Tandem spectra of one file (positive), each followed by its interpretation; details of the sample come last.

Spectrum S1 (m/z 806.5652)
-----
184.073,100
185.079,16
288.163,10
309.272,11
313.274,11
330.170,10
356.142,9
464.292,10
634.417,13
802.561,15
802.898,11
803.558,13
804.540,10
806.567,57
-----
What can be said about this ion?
[M+H]+ of PC 38:6, C46H80NO8P (rule-based lipid annotation). RT 11.5 min.
Assigned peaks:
184.073 = C5H15NO4P+
313.274 = C19H37O3+
464.292 = C26H43NO4P+
806.567 = precursor

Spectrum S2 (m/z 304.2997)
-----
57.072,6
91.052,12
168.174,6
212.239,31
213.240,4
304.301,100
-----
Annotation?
Composition C21H38N+; not identified further. Class: Benzene and substituted derivatives. RT 13.6 min.
Assigned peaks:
168.174 = C11H22N+
212.239 = C14H30N+ loss of C7H8
304.301 = precursor

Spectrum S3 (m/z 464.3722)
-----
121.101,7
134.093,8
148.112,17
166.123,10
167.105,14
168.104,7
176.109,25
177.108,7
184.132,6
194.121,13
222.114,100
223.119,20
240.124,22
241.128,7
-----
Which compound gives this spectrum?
Composition C28H50NO4+; not identified further. Class: Fatty Acyls. RT 10.6 min.
Assigned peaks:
121.101 = C9H13+
148.112 = C10H14N+
166.123 = C10H16NO+
222.114 = C12H16NO3+
240.124 = C12H18NO4+

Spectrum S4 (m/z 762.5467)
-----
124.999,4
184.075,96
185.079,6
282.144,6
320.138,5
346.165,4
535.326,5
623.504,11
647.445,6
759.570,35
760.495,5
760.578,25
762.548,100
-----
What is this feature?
ether phosphatidylcholine; PC O-36:7; C44H76NO7P; [M+H]+. Sum composition; the individual chains are not resolved. RT 11.0 min.
Assigned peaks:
647.445 = C38H64O6P+
762.548 = precursor

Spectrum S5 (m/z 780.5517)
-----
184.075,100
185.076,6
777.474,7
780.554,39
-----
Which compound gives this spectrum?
Fragments are those of a phosphatidylcholine. Mass fits PC 36:5, C44H78NO8P, as [M+H]+. RT 10.9 min.

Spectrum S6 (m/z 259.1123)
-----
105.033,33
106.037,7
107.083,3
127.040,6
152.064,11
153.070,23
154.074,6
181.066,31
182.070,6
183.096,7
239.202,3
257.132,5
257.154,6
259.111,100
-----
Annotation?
C19H15O+; most likely C19H14O as [M+H]+. No structure assigned. Class: Benzene and substituted derivatives. RT 7.9 min.
Chance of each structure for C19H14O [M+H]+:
O=C(c1ccccc1)c1ccc(-c2ccccc2)cc1, p=0.42
O=C(c1ccccc1)c1ccc2c3c(cccc13)CC2, p=0.03
none of these, p=0.55
Assigned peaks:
105.033 = C7H5O+
153.070 = C12H9+
181.066 = C13H9O+ loss of C6H6
259.111 = precursor

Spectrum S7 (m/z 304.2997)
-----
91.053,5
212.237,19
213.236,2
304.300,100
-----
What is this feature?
[M]+ of C21H38N: Benzododecinium, CCCCCCCCCCCC[N+](C)(C)Cc1ccccc1, or an isomer much like it. Class: Benzene and substituted derivatives. RT 12.6 min.
Chance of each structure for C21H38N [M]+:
Benzododecinium, CCCCCCCCCCCC[N+](C)(C)Cc1ccccc1, p=0.97
none of these, p=0.03
Assigned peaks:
91.053 = C7H7+
212.237 = C14H30N+ loss of C7H8
304.300 = precursor

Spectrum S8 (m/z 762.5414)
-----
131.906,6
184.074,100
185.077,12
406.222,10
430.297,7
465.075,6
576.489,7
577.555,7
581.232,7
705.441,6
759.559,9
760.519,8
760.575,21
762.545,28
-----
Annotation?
Level 3: PC O-36:7 | C44H76NO7P | [M+H]+. Sum composition; the individual chains are not resolved. RT 9.5 min.
Assigned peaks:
184.074 = C5H15NO4P+
577.555 = C38H73O3+
762.545 = precursor

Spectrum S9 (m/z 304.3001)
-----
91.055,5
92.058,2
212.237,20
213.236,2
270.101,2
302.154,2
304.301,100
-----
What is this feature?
[M]+ of C21H38N: Benzododecinium, CCCCCCCCCCCC[N+](C)(C)Cc1ccccc1, or an isomer much like it. Class: Benzene and substituted derivatives. RT 14.2 min.
Chance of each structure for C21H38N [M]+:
Benzododecinium, CCCCCCCCCCCC[N+](C)(C)Cc1ccccc1, p=0.96
none of these, p=0.04
Assigned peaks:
91.055 = C7H7+
212.237 = C14H30N+ loss of C7H8
304.301 = precursor

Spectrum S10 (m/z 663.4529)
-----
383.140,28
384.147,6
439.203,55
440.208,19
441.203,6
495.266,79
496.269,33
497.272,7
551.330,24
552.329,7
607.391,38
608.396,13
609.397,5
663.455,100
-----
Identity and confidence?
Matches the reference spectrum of Tris(2,4-di-tert-butylphenyl)phosphate. Formula C42H63O4P, ion [M+H]+, structure C(C)(C)(C)c1ccc(OP(=O)(Oc2ccc(C(C)(C)C)cc2C(C)(C)C)Oc2ccc(C(C)(C)C)cc2C(C)(C)C)c(C(C)(C)C)c1. RT 12.7 min.
Assigned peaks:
383.140 = C22H24O4P+
439.203 = C26H32O4P+
495.266 = C30H40O4P+
551.330 = C34H48O4P+
607.391 = C38H56O4P+ loss of C4H8
663.455 = precursor

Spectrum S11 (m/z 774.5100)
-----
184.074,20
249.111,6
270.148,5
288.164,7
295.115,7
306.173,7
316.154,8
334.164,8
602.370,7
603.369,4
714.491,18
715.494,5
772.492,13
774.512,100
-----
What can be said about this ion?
PC 36:8, C44H72NO8P, [M+H]+; phosphatidylcholine by its class-specific fragments. Only the total of carbons and double bonds is known. RT 10.8 min.
Assigned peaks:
184.074 = C5H15NO4P+
249.111 = C14H17O4+
306.173 = C17H24NO4+
714.491 = C42H69NO6P+ loss of C2H4O2
774.512 = precursor

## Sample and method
Sample origin: Tunicata
MS platform: Bruker Maxis qTOF
Preparation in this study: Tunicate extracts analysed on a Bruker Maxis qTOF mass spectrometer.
This injection: setting: South Africa marine collection; method: Bruker Maxis qTOF; material: tunicate extract
Project: South African Tunicate Collection
